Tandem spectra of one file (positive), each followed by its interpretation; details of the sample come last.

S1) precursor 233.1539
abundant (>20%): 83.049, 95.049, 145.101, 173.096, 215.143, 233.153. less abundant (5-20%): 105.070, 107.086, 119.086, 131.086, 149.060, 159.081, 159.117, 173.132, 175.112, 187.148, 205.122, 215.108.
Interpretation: Composition C15H21O2+; not identified further. It comes off at 8.1 min.
Fragment ions: 233.153 C15H21O2+ precursor; 215.143 C15H19O+ (H2O lost); 205.122 C13H17O2+ (C2H4 lost); 187.148 C14H19+ (CH2O2 lost); 175.112 C12H15O+ (C3H6O lost); 173.132 C13H17+ (C2H4O2 lost); 173.096 C12H13O+ (C3H8O lost); 159.117 C12H15+ (C3H6O2 lost); 159.081 C11H11O+ (C4H10O lost); 149.060 C9H9O2+ (C6H12 lost); 145.101 C11H13+ (C4H8O2 lost); 131.086 C10H11+; 119.086 C9H11+; 107.086 C8H11+; 105.070 C8H9+; 95.049 C6H7O+; 83.049 C5H7O+

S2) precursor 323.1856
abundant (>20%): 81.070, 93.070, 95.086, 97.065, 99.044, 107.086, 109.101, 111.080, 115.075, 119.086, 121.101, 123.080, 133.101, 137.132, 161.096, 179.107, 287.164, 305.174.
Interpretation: Composition C18H27O5+; not identified further. It comes off at 8.1 min.
Fragment ions: 305.174 C18H25O4+ (H2O lost); 287.164 C18H23O3+ (2 H2O lost); 179.107 C11H15O2+; 161.096 C11H13O+; 137.132 C10H17+; 123.080 C8H11O+; 119.086 C9H11+; 115.075 C6H11O2+; 111.080 C7H11O+; 109.101 C8H13+; 107.086 C8H11+; 99.044 C5H7O2+; 97.065 C6H9O+; 95.086 C7H11+; 93.070 C7H9+; 81.070 C6H9+

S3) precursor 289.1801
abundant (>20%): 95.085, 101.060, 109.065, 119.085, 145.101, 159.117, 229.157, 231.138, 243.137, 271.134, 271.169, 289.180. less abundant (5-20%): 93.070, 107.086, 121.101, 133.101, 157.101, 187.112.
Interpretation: Composition C18H25O3+; not identified further. It comes off at 8.1 min.
Fragment ions: 289.180 C18H25O3+ precursor; 271.169 C18H23O2+ (H2O lost); 243.137 C16H19O2+ (C2H6O lost); 231.138 C15H19O2+ (C3H6O lost); 187.112 C13H15O+; 159.117 C12H15+; 157.101 C12H13+; 145.101 C11H13+; 119.085 C9H11+; 109.065 C7H9O+; 107.086 C8H11+; 101.060 C5H9O2+; 95.085 C7H11+; 93.070 C7H9+

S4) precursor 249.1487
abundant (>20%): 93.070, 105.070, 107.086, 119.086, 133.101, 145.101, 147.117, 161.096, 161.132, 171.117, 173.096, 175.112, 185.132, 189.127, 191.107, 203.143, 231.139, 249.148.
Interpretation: C15H21O3+; most likely C15H20O3 as [M+H]+. No structure assigned. It comes off at 8.1 min.
Fragment ions: 249.148 C15H21O3+ precursor; 231.139 C15H19O2+ (H2O lost); 203.143 C14H19O+ (CH2O2 lost); 191.107 C12H15O2+ (C3H6O lost); 189.127 C13H17O+ (C2H4O2 lost); 185.132 C14H17+ (CH2O2 + H2O lost); 175.112 C12H15O+ (C3H6O2 lost); 173.096 C12H13O+ (C3H8O2 lost); 171.117 C13H15+ (C2H6O3 lost); 161.132 C12H17+ (C3H4O3 lost); 161.096 C11H13O+ (C4H8O2 lost); 147.117 C11H15+; 145.101 C11H13+; 119.086 C9H11+; 107.086 C8H11+; 105.070 C8H9+; 93.070 C7H9+

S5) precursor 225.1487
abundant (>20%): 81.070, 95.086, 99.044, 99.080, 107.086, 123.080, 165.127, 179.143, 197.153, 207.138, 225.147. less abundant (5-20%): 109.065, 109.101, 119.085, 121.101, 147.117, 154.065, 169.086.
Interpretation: Composition C13H21O3+; not identified further. It comes off at 8.2 min.
Fragment ions: 225.147 C13H21O3+ precursor; 207.138 C13H19O2+ (H2O lost); 197.153 C12H21O2+ (CO lost); 179.143 C12H19O+ (CH2O2 lost); 169.086 C9H13O3+ (C4H8 lost); 165.127 C11H17O+ (C2H4O2 lost); 147.117 C11H15+ (C2H6O3 lost); 123.080 C8H11O+; 119.085 C9H11+; 109.101 C8H13+; 109.065 C7H9O+; 107.086 C8H11+; 99.080 C6H11O+; 99.044 C5H7O2+; 95.086 C7H11+; 81.070 C6H9+

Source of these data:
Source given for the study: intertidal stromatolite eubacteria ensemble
Mass spectrometer: Q Exactive
Study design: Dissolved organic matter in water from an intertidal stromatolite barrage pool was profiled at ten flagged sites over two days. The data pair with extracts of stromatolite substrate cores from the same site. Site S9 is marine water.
Site: S3
Method: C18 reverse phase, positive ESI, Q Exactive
Setting: stromatolite barrage pool
Material: pool water (dissolved organic matter)
Study: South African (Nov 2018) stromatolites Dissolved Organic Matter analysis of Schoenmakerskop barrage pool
